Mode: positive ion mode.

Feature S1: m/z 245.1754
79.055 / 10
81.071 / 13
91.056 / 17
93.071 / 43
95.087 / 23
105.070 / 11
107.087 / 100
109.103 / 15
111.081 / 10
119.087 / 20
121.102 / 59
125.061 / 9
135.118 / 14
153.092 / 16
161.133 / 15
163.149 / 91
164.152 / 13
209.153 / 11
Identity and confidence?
Ion C13H25O4+, likely [M+H]+ of C13H24O4; structure open. Class: Prenol lipids. Estimated probability 0.95. tR 3.3 min.
Peaks: 79.055 C6H7+; 81.071 C6H9+; 91.056 C7H7+; 93.071 C7H9+; 95.087 C7H11+; 105.070 C8H9+; 107.087 C8H11+; 109.103 C8H13+; 111.081 C7H11O+; 119.087 C9H11+; 121.102 C9H13+; 125.061 C7H9O2+; 135.118 C10H15+; 161.133 C12H17+ (CH8O4 lost); 163.149 C12H19+ (CH6O4 lost)

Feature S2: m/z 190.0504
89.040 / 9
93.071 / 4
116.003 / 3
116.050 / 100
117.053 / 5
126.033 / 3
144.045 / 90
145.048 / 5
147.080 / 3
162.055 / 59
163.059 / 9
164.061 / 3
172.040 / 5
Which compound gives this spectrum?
[M+H]+ of Kynurenic acid (C10H7NO3); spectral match. O=C(O)c1cc(=O)c2ccccc2[nH]1. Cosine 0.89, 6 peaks. tR 3.4 min.
Peaks: 89.040 C7H5+; 116.050 C8H6N+ (C2H2O3 lost); 144.045 C9H6NO+ (CH2O2 lost); 162.055 C9H8NO2+ (CO lost); 172.040 C10H6NO2+ (H2O lost)

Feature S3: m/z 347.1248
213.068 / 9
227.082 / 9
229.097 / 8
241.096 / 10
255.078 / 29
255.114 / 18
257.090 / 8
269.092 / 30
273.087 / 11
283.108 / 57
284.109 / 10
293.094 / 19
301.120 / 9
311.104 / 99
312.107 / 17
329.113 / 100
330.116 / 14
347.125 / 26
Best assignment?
Ion C17H19N2O6+, likely [M+H]+ of C17H18N2O6; structure open. Estimated probability 0.94. tR 3.5 min.
Peaks: 213.068 C12H9N2O2+; 227.082 C13H11N2O2+; 229.097 C13H13N2O2+; 255.078 C14H11N2O3+ (C3H8O3 lost); 255.114 C15H15N2O2+ (C2H4O4 lost); 269.092 C15H13N2O3+ (C2H6O3 lost); 273.087 C14H13N2O4+ (C3H6O2 lost); 283.108 C16H15N2O3+ (CH2O2 + H2O lost); 293.094 C17H13N2O3+ (3 H2O lost); 301.120 C16H17N2O4+ (CH2O2 lost); 311.104 C17H15N2O4+ (2 H2O lost); 329.113 C17H17N2O5+ (H2O lost); 347.125 C17H19N2O6+ (precursor)

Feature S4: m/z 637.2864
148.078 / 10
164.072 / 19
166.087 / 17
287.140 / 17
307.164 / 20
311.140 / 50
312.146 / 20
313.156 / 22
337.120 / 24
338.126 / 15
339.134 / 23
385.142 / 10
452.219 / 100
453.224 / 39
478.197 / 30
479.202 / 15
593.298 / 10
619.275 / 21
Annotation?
Ion C33H41N4O9+, likely [M+H]+ of C33H40N4O9; structure open. Estimated probability 0.94. tR 3.5 min.
Candidates for C33H40N4O9 [M+H]+, with the chance of each: CC1=C(CCC(=O)O)C(=Cc2[nH]c(CC3NC(=O)C(C(O)CO)=C3C)c(C)c2CCC(=O)O)N=C1C=C1NC(=O)C(C)=C1CCO (in silico): 6%; Cc1c(C=O)[nH]c(Cc2[nH]c3c(c2C)C(=O)C(C(=O)O)C3c2[nH]c(CC3NC(=O)C(CO)C3C)c(C)c2CCC(=O)O)c1CCO (in silico): 4%; not listed: 90%
Peaks: 148.078 C9H10NO+; 164.072 C9H10NO2+; 166.087 C9H12NO2+; 338.126 C16H20NO7+; 452.219 C25H30N3O5+; 593.298 C32H41N4O7+ (CO2 lost); 619.275 C33H39N4O8+ (H2O lost)

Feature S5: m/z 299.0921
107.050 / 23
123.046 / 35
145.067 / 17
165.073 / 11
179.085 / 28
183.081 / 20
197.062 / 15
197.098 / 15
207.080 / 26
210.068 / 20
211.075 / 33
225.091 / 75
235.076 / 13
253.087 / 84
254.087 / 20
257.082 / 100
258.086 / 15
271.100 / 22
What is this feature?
The ion is C17H15O5+. Estimated probability 1.00. tR 3.6 min.
Peaks: 107.050 C7H7O+; 145.067 C10H9O+; 179.085 C14H11+; 183.081 C13H11O+; 197.062 C13H9O2+; 197.098 C14H13O+; 207.080 C15H11O+ (C2H4O4 lost); 211.075 C14H11O2+ (C3H4O3 lost); 225.091 C15H13O2+ (C2H2O3 lost); 235.076 C16H11O2+ (CH2O2 + H2O lost); 253.087 C16H13O3+ (CH2O2 lost); 257.082 C15H13O4+ (C2H2O lost); 271.100 C16H15O4+ (CO lost)

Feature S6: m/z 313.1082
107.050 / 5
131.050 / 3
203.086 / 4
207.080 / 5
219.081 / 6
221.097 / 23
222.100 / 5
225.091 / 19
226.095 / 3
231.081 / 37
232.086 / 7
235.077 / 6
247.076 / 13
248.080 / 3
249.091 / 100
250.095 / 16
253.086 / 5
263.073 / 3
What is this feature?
Ion C18H17O5+, likely [M+H]+ of C18H16O5; structure open. Estimated probability 0.97. tR 3.6 min.
Peaks: 107.050 C7H7O+; 207.080 C15H11O+; 219.081 C16H11O+ (C2H6O4 lost); 221.097 C16H13O+ (C2H4O4 lost); 225.091 C15H13O2+ (C3H4O3 lost); 231.081 C17H11O+ (CH6O4 lost); 235.077 C16H11O2+ (C2H6O3 lost); 247.076 C17H11O2+ (CH6O3 lost); 249.091 C17H13O2+ (CH2O2 + H2O lost); 253.086 C16H13O3+ (C2H4O2 lost)

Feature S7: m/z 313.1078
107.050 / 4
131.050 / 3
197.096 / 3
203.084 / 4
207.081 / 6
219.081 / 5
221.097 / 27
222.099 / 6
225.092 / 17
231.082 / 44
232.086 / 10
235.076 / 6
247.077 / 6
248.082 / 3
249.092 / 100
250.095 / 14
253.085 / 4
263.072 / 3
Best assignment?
Ion C18H17O5+, likely [M+H]+ of C18H16O5; structure open. Estimated probability 0.97. tR 3.6 min.
Peaks: 207.081 C15H11O+; 219.081 C16H11O+ (C2H6O4 lost); 221.097 C16H13O+ (C2H4O4 lost); 225.092 C15H13O2+ (C3H4O3 lost); 231.082 C17H11O+ (CH6O4 lost); 235.076 C16H11O2+ (C2H6O3 lost); 247.077 C17H11O2+ (CH6O3 lost); 249.092 C17H13O2+ (CH2O2 + H2O lost); 253.085 C16H13O3+ (C2H4O2 lost)

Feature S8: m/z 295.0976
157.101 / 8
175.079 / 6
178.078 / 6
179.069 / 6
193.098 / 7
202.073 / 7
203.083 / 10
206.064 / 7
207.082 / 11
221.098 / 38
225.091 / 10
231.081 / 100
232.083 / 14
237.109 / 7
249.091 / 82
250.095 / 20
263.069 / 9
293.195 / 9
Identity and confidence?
The ion is C18H15O4+. Estimated probability 1.00. tR 3.7 min.
Peaks: 179.069 C10H11O3+; 207.082 C15H11O+ (C3H4O3 lost); 221.098 C16H13O+ (C2H2O3 lost); 225.091 C15H13O2+ (C3H2O2 lost); 231.081 C17H11O+ (CH2O2 + H2O lost); 249.091 C17H13O2+ (CH2O2 lost)

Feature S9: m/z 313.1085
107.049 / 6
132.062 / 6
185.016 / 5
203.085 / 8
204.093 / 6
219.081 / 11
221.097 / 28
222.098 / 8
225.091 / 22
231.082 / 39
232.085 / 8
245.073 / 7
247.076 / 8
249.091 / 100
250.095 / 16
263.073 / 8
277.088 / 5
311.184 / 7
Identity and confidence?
Ion C18H17O5+, likely [M+H]+ of C18H16O5; structure open. Estimated probability 0.93. tR 3.7 min.
Peaks: 107.049 C7H7O+; 203.085 C16H11+; 219.081 C16H11O+ (C2H6O4 lost); 221.097 C16H13O+ (C2H4O4 lost); 225.091 C15H13O2+ (C3H4O3 lost); 231.082 C17H11O+ (CH6O4 lost); 247.076 C17H11O2+ (CH6O3 lost); 249.091 C17H13O2+ (CH2O2 + H2O lost); 263.073 C17H11O3+ (CH6O2 lost); 277.088 C18H13O3+ (2 H2O lost)

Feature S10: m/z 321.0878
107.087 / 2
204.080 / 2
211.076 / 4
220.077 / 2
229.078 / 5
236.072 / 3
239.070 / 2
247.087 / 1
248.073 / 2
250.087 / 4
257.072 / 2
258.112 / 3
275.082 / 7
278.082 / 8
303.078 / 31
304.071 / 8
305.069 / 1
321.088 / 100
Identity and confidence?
Ion C18H13N2O4+, likely [M+H]+ of C18H12N2O4; structure open. Estimated probability 0.93. tR 3.7 min.
Peaks: 211.076 C14H11O2+; 220.077 C15H10NO+; 229.078 C16H9N2+ (C2H4O4 lost); 236.072 C15H10NO2+ (C3H3NO2 lost); 239.070 C15H11O3+ (C3H2N2O lost); 247.087 C16H11N2O+ (C2H2O3 lost); 248.073 C16H10NO2+ (C2H3NO2 lost); 250.087 C16H12NO2+ (C2HNO2 lost); 257.072 C17H9N2O+ (CH2O2 + H2O lost); 275.082 C17H11N2O2+ (CH2O2 lost); 278.082 C17H12NO3+ (HNCO lost); 303.078 C18H11N2O3+ (H2O lost); 321.088 C18H13N2O4+ (precursor)

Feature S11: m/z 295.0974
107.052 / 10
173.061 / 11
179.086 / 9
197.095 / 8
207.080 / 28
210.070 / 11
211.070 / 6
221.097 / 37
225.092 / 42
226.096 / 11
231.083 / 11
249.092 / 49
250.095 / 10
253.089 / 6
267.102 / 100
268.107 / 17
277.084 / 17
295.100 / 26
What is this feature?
The ion is C18H15O4+. Estimated probability 1.00. tR 3.8 min.
Peaks: 173.061 C11H9O2+; 179.086 C14H11+; 207.080 C15H11O+ (C3H4O3 lost); 221.097 C16H13O+ (C2H2O3 lost); 225.092 C15H13O2+ (C3H2O2 lost); 231.083 C17H11O+ (CH2O2 + H2O lost); 249.092 C17H13O2+ (CH2O2 lost); 253.089 C16H13O3+ (C2H2O lost); 267.102 C17H15O3+ (CO lost); 295.100 C18H15O4+ (precursor)

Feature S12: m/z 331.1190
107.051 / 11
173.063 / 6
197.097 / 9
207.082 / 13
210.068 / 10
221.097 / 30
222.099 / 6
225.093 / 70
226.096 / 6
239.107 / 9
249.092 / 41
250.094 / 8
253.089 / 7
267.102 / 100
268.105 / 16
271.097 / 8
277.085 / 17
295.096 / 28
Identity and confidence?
Ion C18H19O6+, likely [M+H]+ of C18H18O6; structure open. Estimated probability 0.99. tR 3.8 min.
Peaks: 107.051 C7H7O+; 197.097 C14H13O+; 207.082 C15H11O+; 221.097 C16H13O+; 225.093 C15H13O2+; 239.107 C16H15O2+ (C2H4O4 lost); 249.092 C17H13O2+ (CH6O4 lost); 253.089 C16H13O3+ (C2H6O3 lost); 267.102 C17H15O3+ (CH2O2 + H2O lost); 271.097 C16H15O4+ (C2H4O2 lost); 277.085 C18H13O3+ (3 H2O lost); 295.096 C18H15O4+ (2 H2O lost)

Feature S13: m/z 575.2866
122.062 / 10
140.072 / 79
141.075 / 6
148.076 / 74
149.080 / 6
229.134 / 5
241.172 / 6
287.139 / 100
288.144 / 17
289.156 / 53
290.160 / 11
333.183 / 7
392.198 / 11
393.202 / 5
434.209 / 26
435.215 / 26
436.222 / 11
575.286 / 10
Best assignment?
Unknown. tR 4.5 min.

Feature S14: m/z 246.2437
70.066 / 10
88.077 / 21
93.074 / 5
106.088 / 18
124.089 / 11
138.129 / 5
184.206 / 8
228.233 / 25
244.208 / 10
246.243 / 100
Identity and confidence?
The ion is C14H32NO2+. Estimated probability 1.00. tR 4.6 min.
Candidates, with the chance of each: 2-[decyl(2-hydroxyethyl)amino]ethanol, CCCCCCCCCCN(CCO)CCO as [M+H]+: 45%; Myristic acid, CCCCCCCCCCCCCC(=O)O as [M+NH4]+: 7%; not listed: 48%
Peaks: 70.066 C4H8N+; 88.077 C4H10NO+; 106.088 C4H12NO2+; 184.206 C12H26N+ (C2H6O2 lost); 228.233 C14H30NO+ (H2O lost); 246.243 C14H32NO2+ (precursor)

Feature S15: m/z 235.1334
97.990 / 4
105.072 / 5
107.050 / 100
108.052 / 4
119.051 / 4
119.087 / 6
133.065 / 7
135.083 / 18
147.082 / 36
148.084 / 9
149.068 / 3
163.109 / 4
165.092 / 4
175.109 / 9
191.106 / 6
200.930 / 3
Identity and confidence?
The ion is C14H19O3+. Estimated probability 1.00. tR 5.2 min.
Peaks: 107.050 C7H7O+; 119.087 C9H11+; 133.065 C9H9O+; 147.082 C10H11O+ (C4H8O2 lost)

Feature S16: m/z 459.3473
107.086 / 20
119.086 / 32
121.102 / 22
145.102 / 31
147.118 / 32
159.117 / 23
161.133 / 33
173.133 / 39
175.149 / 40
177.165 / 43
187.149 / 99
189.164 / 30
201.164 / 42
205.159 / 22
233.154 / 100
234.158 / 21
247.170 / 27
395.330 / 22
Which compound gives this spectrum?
Ion C29H47O4+, likely [M+H]+ of C29H46O4; structure open. Class: Prenol lipids. Estimated probability 0.98. tR 6.0 min.
Peaks: 107.086 C8H11+; 119.086 C9H11+; 121.102 C9H13+; 145.102 C11H13+; 147.118 C11H15+; 159.117 C12H15+; 161.133 C12H17+; 173.133 C13H17+; 175.149 C13H19+; 177.165 C13H21+; 187.149 C14H19+; 189.164 C14H21+; 201.164 C15H21+; 205.159 C14H21O+; 233.154 C15H21O2+; 247.170 C16H23O2+; 395.330 C28H43O+ (CH2O2 + H2O lost)

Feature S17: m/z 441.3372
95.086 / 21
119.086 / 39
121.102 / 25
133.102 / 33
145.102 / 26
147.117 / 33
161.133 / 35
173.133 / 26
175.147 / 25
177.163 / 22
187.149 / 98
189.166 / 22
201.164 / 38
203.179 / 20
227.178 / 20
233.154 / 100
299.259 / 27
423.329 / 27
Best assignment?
The ion is C29H45O3+. Estimated probability 1.00. tR 6.0 min.
Peaks: 95.086 C7H11+; 119.086 C9H11+; 121.102 C9H13+; 133.102 C10H13+; 145.102 C11H13+; 147.117 C11H15+; 161.133 C12H17+; 173.133 C13H17+; 177.163 C13H21+; 187.149 C14H19+; 189.166 C14H21+; 201.164 C15H21+; 203.179 C15H23+; 227.178 C17H23+; 233.154 C15H21O2+; 299.259 C18H35O3+; 423.329 C29H43O2+ (H2O lost)

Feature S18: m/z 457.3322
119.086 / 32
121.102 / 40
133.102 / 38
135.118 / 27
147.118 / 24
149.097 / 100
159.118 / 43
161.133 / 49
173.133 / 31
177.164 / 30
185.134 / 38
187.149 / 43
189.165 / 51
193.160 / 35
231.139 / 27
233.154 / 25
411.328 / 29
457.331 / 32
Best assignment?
Ion C29H45O4+, likely [M+H]+ of C29H44O4; structure open. Estimated probability 0.84. tR 6.3 min.
Candidates for C29H44O4 [M+H]+, with the chance of each: 30-Norhederagenin, C=C1CCC2(C(=O)O)CCC3(C)C(=CCC4C5(C)CCC(O)C(C)(CO)C5CCC43C)C2C1: 11%; CC(C)=CCCC1=C2C(CC3(C)C2CC(O)C2C4(C)CCC(O)C(C)C4CCC23C)OC1=O: 4%; not listed: 85%
Peaks: 119.086 C9H11+; 121.102 C9H13+; 133.102 C10H13+; 135.118 C10H15+; 147.118 C11H15+; 149.097 C10H13O+; 159.118 C12H15+; 161.133 C12H17+; 173.133 C13H17+; 177.164 C13H21+; 185.134 C14H17+; 187.149 C14H19+; 189.165 C14H21+; 193.160 C13H21O+; 231.139 C15H19O2+; 233.154 C15H21O2+; 411.328 C28H43O2+ (CH2O2 lost); 457.331 C29H45O4+ (precursor)

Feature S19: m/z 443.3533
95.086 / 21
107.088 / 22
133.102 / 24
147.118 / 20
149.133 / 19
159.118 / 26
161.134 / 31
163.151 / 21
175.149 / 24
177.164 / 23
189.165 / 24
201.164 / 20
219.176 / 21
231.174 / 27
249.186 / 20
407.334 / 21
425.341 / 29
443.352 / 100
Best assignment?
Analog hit: Soyaspongenol C | CC1(C)C=CC2(C)CCC3(C)C(=CCC4C5(C)CCC(O)C(C)(CO)C5CCC43C)C2C1 | [M+H]+ | delta +1.9793 | +O -CH2. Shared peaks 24, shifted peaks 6. Formula C29H46O3, [M+H]+. The formula is firmer than the structure. tR 6.5 min.
Peaks: 95.086 C7H11+; 107.088 C8H11+; 133.102 C10H13+; 147.118 C11H15+; 149.133 C11H17+; 159.118 C12H15+; 161.134 C12H17+; 175.149 C13H19+; 177.164 C13H21+; 189.165 C14H21+; 201.164 C15H21+; 219.176 C15H23O+; 231.174 C16H23O+; 249.186 C16H25O2+; 425.341 C29H45O2+ (H2O lost); 443.352 C29H47O3+ (precursor)

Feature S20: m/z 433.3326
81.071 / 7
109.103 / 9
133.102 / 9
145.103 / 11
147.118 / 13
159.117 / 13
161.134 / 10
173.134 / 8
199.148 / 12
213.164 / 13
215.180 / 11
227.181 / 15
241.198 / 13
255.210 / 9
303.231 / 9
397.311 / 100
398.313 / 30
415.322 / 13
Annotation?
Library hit: trihydroxycholestanoic acid; C27H46O5; [M+H-H2O]+; CC(CCCC(C)C1CCC2C3C(O)CC4CC(O)CCC4(C)C3CC(O)C12C)C(=O)O. tR 6.6 min.
Peaks: 109.103 C8H13+; 133.102 C10H13+; 145.103 C11H13+; 147.118 C11H15+; 159.117 C12H15+; 161.134 C12H17+; 173.134 C13H17+; 199.148 C15H19+; 213.164 C16H21+; 215.180 C16H23+; 227.181 C17H23+; 241.198 C18H25+; 255.210 C19H27+; 303.231 C20H31O2+; 397.311 C27H41O2+ (2 H2O lost); 415.322 C27H43O3+ (H2O lost)

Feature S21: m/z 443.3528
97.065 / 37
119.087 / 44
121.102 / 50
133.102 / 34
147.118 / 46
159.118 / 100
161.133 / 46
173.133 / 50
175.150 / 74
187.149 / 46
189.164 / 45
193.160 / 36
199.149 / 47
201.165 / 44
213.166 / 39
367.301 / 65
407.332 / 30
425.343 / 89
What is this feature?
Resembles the [M+H]+ spectrum of a known compound (C=C(C)C1CCC2(C(=O)O)CCC3(C)C(CCC4C5(C)CCC(=O)C(C)(C)C5C(O)CC43C)C12, m/z 471.3469); the precursor differs by -CO. (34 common, 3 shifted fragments) So [M+H]+ of C29H46O3. The scaffold is a hypothesis. tR 6.6 min.
Peaks: 119.087 C9H11+; 121.102 C9H13+; 133.102 C10H13+; 147.118 C11H15+; 159.118 C12H15+; 161.133 C12H17+; 173.133 C13H17+; 175.150 C13H19+; 187.149 C14H19+; 189.164 C14H21+; 193.160 C13H21O+; 199.149 C15H19+; 201.165 C15H21+; 213.166 C16H21+; 407.332 C29H43O+ (2 H2O lost); 425.343 C29H45O2+ (H2O lost)

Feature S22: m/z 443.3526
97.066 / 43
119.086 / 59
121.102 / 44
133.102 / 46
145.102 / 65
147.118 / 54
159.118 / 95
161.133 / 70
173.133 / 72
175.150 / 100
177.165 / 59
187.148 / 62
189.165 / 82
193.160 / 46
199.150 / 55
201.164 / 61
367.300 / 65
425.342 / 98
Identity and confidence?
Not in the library, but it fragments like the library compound (C=C(C)C1CCC2(C(=O)O)CCC3(C)C(CCC4C5(C)CCC(=O)C(C)(C)C5C(O)CC43C)C12) offset by -27.9949 = -CO. (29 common, 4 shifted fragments) That gives C29H46O3 ([M+H]+). The scaffold is a hypothesis. tR 6.6 min.
Peaks: 119.086 C9H11+; 121.102 C9H13+; 133.102 C10H13+; 145.102 C11H13+; 147.118 C11H15+; 159.118 C12H15+; 161.133 C12H17+; 173.133 C13H17+; 175.150 C13H19+; 177.165 C13H21+; 187.148 C14H19+; 189.165 C14H21+; 193.160 C13H21O+; 199.150 C15H19+; 201.164 C15H21+; 425.342 C29H45O2+ (H2O lost)

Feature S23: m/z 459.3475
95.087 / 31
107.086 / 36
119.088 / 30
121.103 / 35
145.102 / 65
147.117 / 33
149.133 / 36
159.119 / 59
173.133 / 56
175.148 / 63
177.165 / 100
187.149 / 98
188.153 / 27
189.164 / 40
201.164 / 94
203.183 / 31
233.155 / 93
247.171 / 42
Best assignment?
Ion C29H47O4+, likely [M+H]+ of C29H46O4; structure open. Class: Prenol lipids. Estimated probability 0.98. tR 6.6 min.
Peaks: 95.087 C7H11+; 107.086 C8H11+; 119.088 C9H11+; 121.103 C9H13+; 145.102 C11H13+; 147.117 C11H15+; 149.133 C11H17+; 159.119 C12H15+; 173.133 C13H17+; 175.148 C13H19+; 177.165 C13H21+; 187.149 C14H19+; 189.164 C14H21+; 201.164 C15H21+; 203.183 C15H23+; 233.155 C15H21O2+; 247.171 C16H23O2+

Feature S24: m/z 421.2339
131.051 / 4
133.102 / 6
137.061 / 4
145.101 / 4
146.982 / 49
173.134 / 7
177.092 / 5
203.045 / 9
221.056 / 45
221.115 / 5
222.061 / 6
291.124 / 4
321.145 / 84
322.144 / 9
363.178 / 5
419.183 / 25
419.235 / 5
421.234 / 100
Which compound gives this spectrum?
Ion C18H39NaO7P+, likely [M+Na]+ of C18H39O7P; structure open. Class: Organic phosphoric acids and derivatives. Estimated probability 0.95. tR 6.7 min.
Candidates for C18H39O7P [M+Na]+, with the chance of each: Tri(butoxyethyl)phosphate, CCCCOCCOP(=O)(OCCOCCCC)OCCOCCCC: 16%; not listed: 84%
Peaks: 131.051 C9H7O+; 133.102 C10H13+; 137.061 C8H9O2+; 146.982 C2H5NaO4P+; 173.134 C13H17+; 177.092 C11H13O2+; 203.045 C6H13NaO4P+; 221.056 C6H15NaO5P+; 321.145 C12H27NaO6P+; 421.234 C18H39NaO7P+ (precursor)

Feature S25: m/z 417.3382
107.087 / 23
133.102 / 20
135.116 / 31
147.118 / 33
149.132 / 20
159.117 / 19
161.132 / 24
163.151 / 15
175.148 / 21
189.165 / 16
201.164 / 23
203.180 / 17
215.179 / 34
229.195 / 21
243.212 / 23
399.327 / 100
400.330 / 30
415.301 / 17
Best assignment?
The ion is C27H45O3+. Estimated probability 1.00. tR 6.9 min.
Peaks: 107.087 C8H11+; 133.102 C10H13+; 135.116 C10H15+; 147.118 C11H15+; 149.132 C11H17+; 159.117 C12H15+; 161.132 C12H17+; 175.148 C13H19+; 189.165 C14H21+; 201.164 C15H21+; 203.180 C15H23+; 215.179 C16H23+; 229.195 C17H25+; 243.212 C18H27+; 399.327 C27H43O2+ (H2O lost)

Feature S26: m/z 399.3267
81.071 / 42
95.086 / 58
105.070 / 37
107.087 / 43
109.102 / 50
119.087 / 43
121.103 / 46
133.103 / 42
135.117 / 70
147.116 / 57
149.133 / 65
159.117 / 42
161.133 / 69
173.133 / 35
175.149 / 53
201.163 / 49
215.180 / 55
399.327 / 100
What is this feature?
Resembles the [M+H-2H2O]+ spectrum of ChenoDeoxyCholic acid (CC(CCC(=O)O)C1CCC2C3C(O)CC4CC(O)CCC4(C)C3CCC12C, m/z 357.2788); the precursor differs by +C3H6. (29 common, 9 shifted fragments) That gives C27H43O2+. Treat the relationship as a lead only. May be an in-source fragment of S25. tR 6.9 min.
Peaks: 81.071 C6H9+; 95.086 C7H11+; 105.070 C8H9+; 107.087 C8H11+; 109.102 C8H13+; 119.087 C9H11+; 121.103 C9H13+; 133.103 C10H13+; 135.117 C10H15+; 147.116 C11H15+; 149.133 C11H17+; 159.117 C12H15+; 161.133 C12H17+; 173.133 C13H17+; 175.149 C13H19+; 215.180 C16H23+; 399.327 C27H43O2+ (precursor)

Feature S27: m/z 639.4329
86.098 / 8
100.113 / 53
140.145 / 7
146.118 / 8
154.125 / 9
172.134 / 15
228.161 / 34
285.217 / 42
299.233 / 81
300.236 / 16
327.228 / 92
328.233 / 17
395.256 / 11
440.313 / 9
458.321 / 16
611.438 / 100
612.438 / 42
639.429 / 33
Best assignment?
Ion C33H59N4O8+, likely [M+H]+ of C33H58N4O8; structure open. Class: Peptidomimetics. Estimated probability 1.00. tR 7.6 min.
Candidates for C33H58N4O8 [M+H]+, with the chance of each: Sporidesmolide-I, CC(C)CC1N=C(O)C(C(C)C)N=C(O)C(C(C)C)OC(=O)C(CC(C)C)N(C)C(=O)C(C(C)C)N=C(O)C(C(C)C)OC1=O: 23%; CC(C)CC1NC(=O)C(C(C)C)NC(=O)CC(C)COC(=O)C(CC(C)C)N(C)C(=O)C(C(C)C)NC(=O)C(C(C)C)OC1=O: 22%; not listed: 55%
Peaks: 86.098 C5H12N+; 100.113 C6H14N+; 140.145 C9H18N+; 146.118 C7H16NO2+; 154.125 C9H16NO+; 172.134 C9H18NO2+; 228.161 C12H22NO3+; 285.217 C15H29N2O3+; 299.233 C16H31N2O3+; 440.313 C23H42N3O5+; 611.438 C32H59N4O7+ (CO lost); 639.429 C33H59N4O8+ (precursor)

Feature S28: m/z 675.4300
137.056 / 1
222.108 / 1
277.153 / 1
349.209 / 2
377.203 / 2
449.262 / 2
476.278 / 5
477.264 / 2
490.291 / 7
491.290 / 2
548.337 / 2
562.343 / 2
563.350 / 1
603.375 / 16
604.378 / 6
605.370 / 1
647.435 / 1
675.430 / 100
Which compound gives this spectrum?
Ion C34H60N4NaO8+, likely [M+Na]+ of C34H60N4O8; structure open. Class: Peptidomimetics. Estimated probability 0.96. tR 7.7 min.
Candidates for C34H60N4O8 [M+Na]+, with the chance of each: CC(C)CC1NC(=O)C(C(C)C)NC(=O)C(C(C)C)OC(=O)C(CC(C)C)N(C)C(=O)C(C(C)C)NC(=O)C(CC(C)C)OC1=O: 6%; Sporidesmolide II, CCC(C)C1N=C(O)C(C(C)C)OC(=O)C(CC(C)C)N(C)C(=O)C(C(C)C)N=C(O)C(C(C)C)OC(=O)C(CC(C)C)N=C1O: 5%; CC(C)CC1C(=O)OC(C(C)C)C(=O)NC(C(C)C)C(=O)N(C)C(CC(C)C)C(=O)OC(C(C)C)C(=O)NC(C(C)C)C(=O)N1C (in silico): 4%; CCC(C)C1C(=O)OC(C(C)C)C(=O)NC(C(C)C)C(=O)N(C)C(CC(C)C)C(=O)OC(C(C)C)C(=O)NC(C(C)C)C(=O)N1C (in silico): 3%; not listed: 82%
Peaks: 137.056 C3H9N2O4+; 222.108 C7H16N3O5+; 647.435 C33H60N4NaO7+ (CO lost); 675.430 C34H60N4NaO8+ (precursor)

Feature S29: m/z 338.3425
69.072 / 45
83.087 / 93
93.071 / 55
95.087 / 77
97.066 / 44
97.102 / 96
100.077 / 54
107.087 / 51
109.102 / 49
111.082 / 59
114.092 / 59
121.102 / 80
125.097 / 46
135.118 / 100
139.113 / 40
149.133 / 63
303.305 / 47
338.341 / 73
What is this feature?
C22H43NO, seen as [M+H]+: FA 22:1 amide. tR 9.1 min.
Peaks: 69.072 C5H9+; 83.087 C6H11+; 93.071 C7H9+; 95.087 C7H11+; 97.066 C6H9O+; 97.102 C7H13+; 100.077 C5H10NO+; 107.087 C8H11+; 109.102 C8H13+; 111.082 C7H11O+; 114.092 C6H12NO+; 121.102 C9H13+; 125.097 C8H13O+; 135.118 C10H15+; 139.113 C9H15O+; 149.133 C11H17+; 303.305 C22H39+ (H2O + NH3 lost); 338.341 C22H44NO+ (precursor)

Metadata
Sample origin: Ceratotherium simum simum
Instrument: maXis
Preparation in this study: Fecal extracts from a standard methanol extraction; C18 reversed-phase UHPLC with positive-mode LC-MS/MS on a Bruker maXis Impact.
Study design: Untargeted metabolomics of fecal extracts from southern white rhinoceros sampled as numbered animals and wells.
Sample metadata: extract: methanol; material: feces; method: C18 RP-UHPLC, positive mode, Bruker maXis Impact
Project: SD Zoo - TheWilds - Maxis
